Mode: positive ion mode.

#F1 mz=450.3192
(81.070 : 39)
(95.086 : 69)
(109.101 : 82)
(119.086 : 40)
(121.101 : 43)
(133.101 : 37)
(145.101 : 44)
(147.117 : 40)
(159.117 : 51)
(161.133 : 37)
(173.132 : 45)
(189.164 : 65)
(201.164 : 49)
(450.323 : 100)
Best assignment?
C26H44NO5+ fits the precursor and fragments; [M+H]+ of C26H43NO5. Structure not assigned. RT = 292 s.
Assigned peaks: 450.323 = precursor; 201.164 = C15H21+; 189.164 = C14H21+; 173.132 = C13H17+; 161.133 = C12H17+; 159.117 = C12H15+; 147.117 = C11H15+; 145.101 = C11H13+; 133.101 = C10H13+; 121.101 = C9H13+; 119.086 = C9H11+; 109.101 = C8H13+; 95.086 = C7H11+; 81.070 = C6H9+

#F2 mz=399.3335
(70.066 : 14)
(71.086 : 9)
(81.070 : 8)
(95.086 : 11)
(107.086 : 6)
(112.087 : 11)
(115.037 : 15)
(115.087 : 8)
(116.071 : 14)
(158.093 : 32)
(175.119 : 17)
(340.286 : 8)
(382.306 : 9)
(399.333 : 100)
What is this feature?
C21H43N4O3+; most likely C21H42N4O3 as [M+H]+. No structure assigned. Class: Carboxylic acids and derivatives. Confidence 0.91. RT = 294 s.
Assigned peaks: 399.333 = precursor; 382.306 = C21H40N3O3+ loss of NH3; 340.286 = C20H38NO3+ loss of CH5N3; 175.119 = C6H15N4O2+; 158.093 = C6H12N3O2+; 116.071 = C5H10NO2+; 115.087 = C5H11N2O+; 112.087 = C5H10N3+; 107.086 = C8H11+; 95.086 = C7H11+; 81.070 = C6H9+; 71.086 = C5H11+; 70.066 = C4H8N+

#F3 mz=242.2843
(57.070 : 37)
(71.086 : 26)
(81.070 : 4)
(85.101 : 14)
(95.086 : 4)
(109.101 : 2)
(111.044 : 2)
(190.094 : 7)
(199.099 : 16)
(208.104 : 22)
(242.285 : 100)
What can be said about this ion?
Composition C16H36N+; not identified further. Class: Organonitrogen compounds. Confidence 1.00. RT = 294 s.
Assigned peaks: 242.285 = precursor; 85.101 = C6H13+; 71.086 = C5H11+; 57.070 = C4H9+

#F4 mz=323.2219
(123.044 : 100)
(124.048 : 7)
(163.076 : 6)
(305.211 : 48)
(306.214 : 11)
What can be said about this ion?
Composition C19H31O4+; not identified further. Confidence 1.00. RT = 295 s.
Assigned peaks: 305.211 = C19H29O3+ loss of H2O; 163.076 = C10H11O2+; 123.044 = C7H7O2+

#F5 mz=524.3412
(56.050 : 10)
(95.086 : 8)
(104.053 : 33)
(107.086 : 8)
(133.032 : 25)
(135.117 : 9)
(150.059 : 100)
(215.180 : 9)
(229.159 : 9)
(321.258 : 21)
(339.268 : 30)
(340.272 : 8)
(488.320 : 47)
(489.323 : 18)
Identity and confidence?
C29H50NO5S+; most likely C29H49NO5S as [M+H]+. No structure assigned. Class: Steroids and steroid derivatives. Confidence 0.96. RT = 295 s.
Assigned peaks: 488.320 = C29H46NO3S+ loss of 2 H2O; 339.268 = C24H35O+; 229.159 = C16H21O+; 215.180 = C16H23+; 150.059 = C5H12NO2S+; 135.117 = C10H15+; 133.032 = C5H9O2S+; 107.086 = C8H11+; 104.053 = C4H10NS+; 95.086 = C7H11+; 56.050 = C3H6N+
Chance of each structure for C29H49NO5S [M+H]+: 0.22 Met-DCA, CSCCC(NC(=O)CCC(C)C1CCC2C3CCC4CC(O)CCC4(C)C3CC(O)C12C)C(=O)O; 0.78 something else

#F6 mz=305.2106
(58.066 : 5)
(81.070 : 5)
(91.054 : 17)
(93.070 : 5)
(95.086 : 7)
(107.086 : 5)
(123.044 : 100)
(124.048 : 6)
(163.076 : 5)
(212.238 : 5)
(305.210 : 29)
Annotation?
Composition C19H29O3+; not identified further. Class: Phenols. Confidence 0.95. Co-elutes with F4, which gives this ion as a fragment: possibly formed in the source. RT = 296 s.
Assigned peaks: 305.210 = precursor; 163.076 = C10H11O2+; 123.044 = C7H7O2+; 107.086 = C8H11+; 95.086 = C7H11+; 93.070 = C7H9+; 91.054 = C7H7+; 81.070 = C6H9+

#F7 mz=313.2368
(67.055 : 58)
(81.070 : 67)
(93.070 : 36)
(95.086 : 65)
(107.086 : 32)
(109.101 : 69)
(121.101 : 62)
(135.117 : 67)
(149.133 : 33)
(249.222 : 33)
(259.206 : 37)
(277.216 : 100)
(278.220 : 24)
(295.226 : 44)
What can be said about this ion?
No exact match. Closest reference: FA 18:2;O3 ([M+H-H2O]+ 311.2217), shifted by +2.0157 (+H2). That gives C18H33O4+. Probably two more hydrogens (a reduced form); the site is not known. The scaffold is a hypothesis. RT = 297 s.
Assigned peaks: 295.226 = C18H31O3+ loss of H2O; 277.216 = C18H29O2+ loss of 2 H2O; 259.206 = C18H27O+ loss of 3 H2O; 149.133 = C11H17+; 135.117 = C10H15+; 121.101 = C9H13+; 109.101 = C8H13+; 107.086 = C8H11+; 95.086 = C7H11+; 93.070 = C7H9+; 81.070 = C6H9+; 67.055 = C5H7+

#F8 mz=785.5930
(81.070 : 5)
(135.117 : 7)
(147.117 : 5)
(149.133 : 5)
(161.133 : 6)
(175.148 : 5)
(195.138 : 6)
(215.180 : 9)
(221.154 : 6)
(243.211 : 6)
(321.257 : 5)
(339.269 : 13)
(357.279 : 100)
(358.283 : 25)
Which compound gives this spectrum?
Composition C48H81O8+; not identified further. Class: Steroids and steroid derivatives. Confidence 1.00. RT = 298 s.
Assigned peaks: 357.279 = C24H37O2+; 339.269 = C24H35O+; 321.257 = C24H33+; 243.211 = C18H27+; 221.154 = C14H21O2+; 215.180 = C16H23+; 195.138 = C12H19O2+; 175.148 = C13H19+; 161.133 = C12H17+; 149.133 = C11H17+; 147.117 = C11H15+; 135.117 = C10H15+; 81.070 = C6H9+
Chance of each structure for C24H40O4 [2M+H]+: 0.30 Deoxycholic acid, CC(CCC(=O)O)C1CCC2C3CCC4CC(O)CCC4(C)C3CC(O)C12C; 0.13 ChenoDeoxyCholic acid, CC(CCC(=O)O)C1CCC2C3C(O)CC4CC(O)CCC4(C)C3CCC12C; 0.05 Hyodeoxycholic acid, CC(CCC(=O)O)C1CCC2C3CC(O)C4CC(O)CCC4(C)C3CCC12C; 0.04 CC(CCC(=O)O)C1CCC2C3CCC4CC(O)CCC4(C)C3C(O)CC12C; 0.03 1beta,3alpha-Dihydroxy-5beta-cholan-24-oic Acid, CC(CCC(=O)O)C1CCC2C3CCC4CC(O)CC(O)C4(C)C3CCC12C; 0.45 something else

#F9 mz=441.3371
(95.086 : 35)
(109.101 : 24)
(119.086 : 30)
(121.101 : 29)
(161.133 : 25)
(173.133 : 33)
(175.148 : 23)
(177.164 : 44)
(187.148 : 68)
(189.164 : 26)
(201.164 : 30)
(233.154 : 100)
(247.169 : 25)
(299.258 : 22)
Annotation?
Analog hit: Obeticholic acid | CCC1C(O)C2C3CCC(C(C)CCC(=O)O)C3(C)CCC2C2(C)CCC(O)CC12 | [M+H-2H2O]+ | delta +56.0262 | +C3H4O. Ion formula C29H45O3+. Treat the relationship as a lead only. RT = 298 s.
Assigned peaks: 247.169 = C16H23O2+; 233.154 = C15H21O2+; 201.164 = C15H21+; 189.164 = C14H21+; 187.148 = C14H19+; 177.164 = C13H21+; 175.148 = C13H19+; 173.133 = C13H17+; 161.133 = C12H17+; 121.101 = C9H13+; 119.086 = C9H11+; 109.101 = C8H13+; 95.086 = C7H11+

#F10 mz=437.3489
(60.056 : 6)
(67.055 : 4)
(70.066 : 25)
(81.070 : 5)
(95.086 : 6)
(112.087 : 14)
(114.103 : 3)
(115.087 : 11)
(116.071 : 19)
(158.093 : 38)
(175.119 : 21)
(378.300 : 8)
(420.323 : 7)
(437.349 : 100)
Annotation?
C24H45N4O3+; most likely C24H44N4O3 as [M+H]+. No structure assigned. Class: Carboxylic acids and derivatives. Confidence 0.99. RT = 298 s.
Assigned peaks: 437.349 = precursor; 420.323 = C24H42N3O3+ loss of NH3; 378.300 = C23H40NO3+ loss of CH5N3; 175.119 = C6H15N4O2+; 158.093 = C6H12N3O2+; 116.071 = C5H10NO2+; 115.087 = C5H11N2O+; 114.103 = C5H12N3+; 112.087 = C5H10N3+; 95.086 = C7H11+; 81.070 = C6H9+; 70.066 = C4H8N+; 67.055 = C5H7+

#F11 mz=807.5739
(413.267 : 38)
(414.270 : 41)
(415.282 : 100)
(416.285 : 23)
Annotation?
Composition C48H80NaO8+; not identified further. Class: Steroids and steroid derivatives. Confidence 1.00. RT = 299 s.
Assigned peaks: 415.282 = C24H40NaO4+

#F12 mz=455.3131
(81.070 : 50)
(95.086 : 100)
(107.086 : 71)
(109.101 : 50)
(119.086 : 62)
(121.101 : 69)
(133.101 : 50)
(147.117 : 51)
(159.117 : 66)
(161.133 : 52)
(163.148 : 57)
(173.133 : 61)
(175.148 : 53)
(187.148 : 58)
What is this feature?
Composition C29H43O4+; not identified further. Confidence 1.00. RT = 300 s.
Assigned peaks: 187.148 = C14H19+; 175.148 = C13H19+; 173.133 = C13H17+; 163.148 = C12H19+; 161.133 = C12H17+; 159.117 = C12H15+; 147.117 = C11H15+; 133.101 = C10H13+; 121.101 = C9H13+; 119.086 = C9H11+; 109.101 = C8H13+; 107.086 = C8H11+; 95.086 = C7H11+; 81.070 = C6H9+

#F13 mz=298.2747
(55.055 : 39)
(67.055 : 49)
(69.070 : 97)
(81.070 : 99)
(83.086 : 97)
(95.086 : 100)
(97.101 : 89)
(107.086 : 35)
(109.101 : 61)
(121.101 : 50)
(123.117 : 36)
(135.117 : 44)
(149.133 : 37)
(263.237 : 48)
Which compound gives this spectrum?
Composition C18H36NO2+; not identified further. Confidence 1.00. RT = 300 s.
Assigned peaks: 263.237 = C18H31O+ loss of H2O + NH3; 149.133 = C11H17+; 135.117 = C10H15+; 123.117 = C9H15+; 121.101 = C9H13+; 109.101 = C8H13+; 107.086 = C8H11+; 97.101 = C7H13+; 95.086 = C7H11+; 83.086 = C6H11+; 81.070 = C6H9+; 69.070 = C5H9+; 67.055 = C5H7+; 55.055 = C4H7+

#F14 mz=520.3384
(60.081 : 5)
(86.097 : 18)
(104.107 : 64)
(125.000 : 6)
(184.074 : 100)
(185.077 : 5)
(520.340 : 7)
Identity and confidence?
Lipid: LPC 18:2 (C26H50NO7P, [M+H]+). The chain is known only by its carbons and double bonds. RT = 303 s.
Assigned peaks: 520.340 = precursor; 184.074 = C5H15NO4P+; 125.000 = C2H6O4P+; 104.107 = C5H14NO+; 86.097 = C5H12N+; 60.081 = C3H10N+

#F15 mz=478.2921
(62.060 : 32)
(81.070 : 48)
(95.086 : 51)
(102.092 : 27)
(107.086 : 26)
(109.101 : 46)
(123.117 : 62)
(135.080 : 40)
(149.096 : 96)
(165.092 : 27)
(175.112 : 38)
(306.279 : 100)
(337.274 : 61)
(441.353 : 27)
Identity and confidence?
[M+H]+ of LPE 18:2, C23H44NO7P (rule-based lipid annotation). RT = 304 s.
Assigned peaks: 337.274 = C21H37O3+; 306.279 = C20H36NO+; 175.112 = C12H15O+; 165.092 = C10H13O2+; 149.096 = C10H13O+; 135.080 = C9H11O+; 123.117 = C9H15+; 109.101 = C8H13+; 107.086 = C8H11+; 102.092 = C5H12NO+; 95.086 = C7H11+; 81.070 = C6H9+; 62.060 = C2H8NO+

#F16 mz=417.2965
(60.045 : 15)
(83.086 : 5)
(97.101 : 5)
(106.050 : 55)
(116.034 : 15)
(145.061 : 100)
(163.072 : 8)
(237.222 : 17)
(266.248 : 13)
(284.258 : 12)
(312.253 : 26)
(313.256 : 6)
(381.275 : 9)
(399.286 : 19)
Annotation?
C21H41N2O6+; most likely C21H40N2O6 as [M+H]+. No structure assigned. Class: Carboxylic acids and derivatives. Confidence 1.00. RT = 304 s.
Assigned peaks: 399.286 = C21H39N2O5+ loss of H2O; 381.275 = C21H37N2O4+ loss of 2 H2O; 312.253 = C18H34NO3+; 284.258 = C17H34NO2+; 266.248 = C17H32NO+; 237.222 = C16H29O+; 163.072 = C5H11N2O4+; 145.061 = C5H9N2O3+; 116.034 = C4H6NO3+; 106.050 = C3H8NO3+; 97.101 = C7H13+; 83.086 = C6H11+; 60.045 = C2H6NO+
Chance of each structure for C21H40N2O6 [M+H]+: 0.15 CCCCCCCCCCCCCC(O)CC(=O)NCC(=O)NC(CO)C(=O)O (in silico); 0.06 CC(C)CCCCCCCCCCC(O)CC(=O)NCC(=O)NC(CO)C(=O)O (in silico); 0.79 something else

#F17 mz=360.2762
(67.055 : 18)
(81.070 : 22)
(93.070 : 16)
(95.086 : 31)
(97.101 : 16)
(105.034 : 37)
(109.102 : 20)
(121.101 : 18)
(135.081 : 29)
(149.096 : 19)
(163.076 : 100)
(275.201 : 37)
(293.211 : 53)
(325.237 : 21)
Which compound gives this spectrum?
C19H38NO5+; most likely C19H34O5 as [M+NH4]+. No structure assigned. Confidence 0.91. RT = 306 s.
Assigned peaks: 325.237 = C19H33O4+ loss of H2O + NH3; 293.211 = C18H29O3+ loss of CH9NO2; 275.201 = C18H27O2+ loss of CH11NO3; 163.076 = C10H11O2+; 149.096 = C10H13O+; 135.081 = C9H11O+; 121.101 = C9H13+; 109.102 = C8H13+; 105.034 = C7H5O+; 97.101 = C7H13+; 95.086 = C7H11+; 93.070 = C7H9+; 81.070 = C6H9+; 67.055 = C5H7+

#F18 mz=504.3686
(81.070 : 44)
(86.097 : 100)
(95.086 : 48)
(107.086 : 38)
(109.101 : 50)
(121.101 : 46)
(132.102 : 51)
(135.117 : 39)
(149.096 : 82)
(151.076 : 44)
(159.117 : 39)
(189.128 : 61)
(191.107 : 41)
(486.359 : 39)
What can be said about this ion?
C30H50NO5+; most likely C30H49NO5 as [M+H]+. No structure assigned. Confidence 0.70. RT = 307 s.
Assigned peaks: 486.359 = C30H48NO4+ loss of H2O; 191.107 = C12H15O2+; 189.128 = C13H17O+; 159.117 = C12H15+; 151.076 = C9H11O2+; 149.096 = C10H13O+; 135.117 = C10H15+; 132.102 = C6H14NO2+; 121.101 = C9H13+; 109.101 = C8H13+; 107.086 = C8H11+; 95.086 = C7H11+; 86.097 = C5H12N+; 81.070 = C6H9+

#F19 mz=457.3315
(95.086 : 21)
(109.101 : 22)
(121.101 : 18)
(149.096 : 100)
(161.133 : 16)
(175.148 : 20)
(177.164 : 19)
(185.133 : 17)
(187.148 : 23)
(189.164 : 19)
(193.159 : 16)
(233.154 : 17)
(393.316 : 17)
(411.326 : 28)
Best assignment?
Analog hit: Betulonic acid | C=C(C)C1CCC2(C(=O)O)CCC3(C)C(CCC4C5(C)CCC(=O)C(C)(C)C5CCC43C)C12 | [M+H]+ | delta +1.9793 | +O -CH2. Likely C29H44O4, observed as [M+H]+. Treat the relationship as a lead only. RT = 307 s.
Assigned peaks: 411.326 = C28H43O2+ loss of CH2O2; 393.316 = C28H41O+ loss of CH2O2 + H2O; 233.154 = C15H21O2+; 193.159 = C13H21O+; 189.164 = C14H21+; 187.148 = C14H19+; 185.133 = C14H17+; 177.164 = C13H21+; 175.148 = C13H19+; 161.133 = C12H17+; 149.096 = C10H13O+; 121.101 = C9H13+; 109.101 = C8H13+; 95.086 = C7H11+

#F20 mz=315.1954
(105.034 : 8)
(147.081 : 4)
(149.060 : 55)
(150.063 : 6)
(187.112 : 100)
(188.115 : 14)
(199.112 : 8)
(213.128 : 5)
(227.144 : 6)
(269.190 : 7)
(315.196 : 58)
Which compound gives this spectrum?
[M+H]+ of C20H26O3. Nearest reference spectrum 1,4a-dimethyl-9-oxo-7-propan-2-yl-3,4,10,10a-tetrahydro-2H-phenanthrene-1-carboxylic acid, CC(C)c1ccc2c(c1)C(=O)CC1C(C)(C(=O)O)CCCC21C; the fit is partial, so an isomer is as likely. Belongs to Lipids and lipid-like molecules / Prenol lipids. RT = 307 s.
Assigned peaks: 315.196 = precursor; 269.190 = C19H25O+ loss of CH2O2; 227.144 = C16H19O+ loss of C4H8O2; 213.128 = C15H17O+; 199.112 = C14H15O+; 187.112 = C13H15O+; 147.081 = C10H11O+

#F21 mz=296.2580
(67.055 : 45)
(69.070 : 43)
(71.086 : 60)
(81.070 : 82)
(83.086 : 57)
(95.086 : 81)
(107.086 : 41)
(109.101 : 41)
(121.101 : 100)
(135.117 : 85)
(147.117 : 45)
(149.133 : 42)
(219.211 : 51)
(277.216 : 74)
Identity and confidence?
Composition C18H34NO2+; not identified further. Confidence 0.99. RT = 308 s.
Assigned peaks: 219.211 = C16H27+ loss of C2H7NO2; 149.133 = C11H17+; 147.117 = C11H15+; 135.117 = C10H15+; 121.101 = C9H13+; 109.101 = C8H13+; 107.086 = C8H11+; 95.086 = C7H11+; 83.086 = C6H11+; 81.070 = C6H9+; 71.086 = C5H11+; 69.070 = C5H9+; 67.055 = C5H7+

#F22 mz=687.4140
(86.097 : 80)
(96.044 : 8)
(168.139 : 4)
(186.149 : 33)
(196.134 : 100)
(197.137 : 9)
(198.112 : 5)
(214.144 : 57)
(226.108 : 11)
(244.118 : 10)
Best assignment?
C33H59N4O11+; most likely C33H55N3O11 as [M+NH4]+. No structure assigned. Class: Peptidomimetics. Confidence 0.92. RT = 309 s.
Assigned peaks: 244.118 = C11H18NO5+; 226.108 = C11H16NO4+; 214.144 = C11H20NO3+; 198.112 = C10H16NO3+; 196.134 = C11H18NO2+; 186.149 = C10H20NO2+; 168.139 = C10H18NO+; 96.044 = C5H6NO+; 86.097 = C5H12N+
Chance of each structure for C33H55N3O11 [M+NH4]+: 0.20 CC(C)C1OC(=O)C(C(C)C)N(C)C(=O)C(C(C)C)OC(=O)C(C(C)C(=O)O)N(C)C(=O)C(C(C)C)OC(=O)C(C(C)C)N(C)C1=O (in silico); 0.03 CC(C)C1OC(=O)C(C(C)C)N(C)C(=O)C(C(C)C)OC(=O)C(C(C)C)N(C)C(=O)C(C(C)C(=O)O)OC(=O)C(C(C)C)N(C)C1=O (in silico); 0.77 something else

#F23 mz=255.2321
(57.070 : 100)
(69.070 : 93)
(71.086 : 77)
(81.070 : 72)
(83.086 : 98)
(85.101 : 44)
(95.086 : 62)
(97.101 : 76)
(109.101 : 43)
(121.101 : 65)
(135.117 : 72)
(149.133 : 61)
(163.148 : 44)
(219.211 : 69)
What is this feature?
Composition C16H31O2+; not identified further. Class: Fatty Acyls. Confidence 1.00. RT = 309 s.
Assigned peaks: 219.211 = C16H27+ loss of 2 H2O; 135.117 = C10H15+; 121.101 = C9H13+; 109.101 = C8H13+; 97.101 = C7H13+; 95.086 = C7H11+; 85.101 = C6H13+; 83.086 = C6H11+; 81.070 = C6H9+; 71.086 = C5H11+; 69.070 = C5H9+; 57.070 = C4H9+

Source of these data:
Species: Mus musculus
MS platform: QExactive
Study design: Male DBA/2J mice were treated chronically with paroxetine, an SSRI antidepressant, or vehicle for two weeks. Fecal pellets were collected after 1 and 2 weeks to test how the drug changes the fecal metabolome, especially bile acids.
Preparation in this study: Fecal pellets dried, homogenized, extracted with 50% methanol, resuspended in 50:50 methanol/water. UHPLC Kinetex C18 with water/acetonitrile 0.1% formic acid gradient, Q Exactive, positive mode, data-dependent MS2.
Material: feces
Time: 1 week
Strain: DBA/2J
Data set: Mouse Paroxetine administration
Tags: fecal metabolome, paroxetine, mouse
